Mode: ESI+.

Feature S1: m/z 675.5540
135.1167 6 C10H15+
215.1793 7 C16H23+
247.1693 8 C16H23O2+
261.1848 7 C17H25O2+
265.2524 7 C18H33O+
283.2627 6 C18H35O2+
311.2731 7 C23H35+
339.2677 13 C24H35O+
357.2782 100 C24H37O2+
358.2816 27
-> Composition C42H75O6+; not identified further. Class: Steroids and steroid derivatives. Estimated probability 0.90. Retention time: 10.2 min.

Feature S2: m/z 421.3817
107.0853 66 C8H11+
109.1010 75 C8H13+
133.1013 70 C10H13+
135.1168 80 C10H15+
147.1174 100 C11H15+
149.1322 85 C11H17+
161.1320 67 C12H17+
163.1473 69 C12H19+
175.1476 65 C13H19+
421.3825 83 C31H49+ (precursor)
-> Composition C31H49+; not identified further. Another ion of the same compound would help confirm this. Estimated probability 0.97. Retention time: 10.2 min.

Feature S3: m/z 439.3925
95.0861 75 C7H11+
107.0858 78 C8H11+
109.1012 80 C8H13+
121.1011 92 C9H13+
123.1162 70 C9H15+
135.1167 96 C10H15+
147.1171 81 C11H15+
149.1322 100 C11H17+
161.1329 79 C12H17+
163.1483 79 C12H19+
-> Composition C31H51O+; not identified further. Estimated probability 1.00. Retention time: 10.2 min.

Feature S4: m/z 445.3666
95.0862 36 C7H11+
97.0657 37 C6H9O+
121.1020 35 C9H13+
123.0415 36
123.0802 100
137.0598 68 C8H9O2+
137.0976 42
139.0755 86 C8H11O2+
151.0748 53 C9H11O2+
165.0916 58 C10H13O2+
-> The ion is best explained as C29H49O3+. Retention time: 10.3 min.

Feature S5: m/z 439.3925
95.0862 59 C7H11+
107.0856 75 C8H11+
109.1008 76 C8H13+
121.1015 72 C9H13+
123.1168 80 C9H15+
135.1171 85 C10H15+
147.1176 72 C11H15+
149.1323 100 C11H17+
161.1317 78 C12H17+
163.1484 84 C12H19+
-> Composition C31H51O+; not identified further. Estimated probability 1.00. Retention time: 10.1 min.

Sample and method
Study organism: Homo sapiens
MS platform: maXis
Study design: A foodomics reference dataset profiling metabolites of many foods, beverages, feces and plasma by untargeted LC-MS/MS. Each run is a different food item, so there is no designed comparison between conditions.
Preparation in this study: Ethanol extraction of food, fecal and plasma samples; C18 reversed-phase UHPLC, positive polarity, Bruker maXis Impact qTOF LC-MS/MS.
Extract: ethanol
Method: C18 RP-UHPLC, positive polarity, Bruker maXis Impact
Data set: CIAO C18-LC-MS/MS Positive Polarity
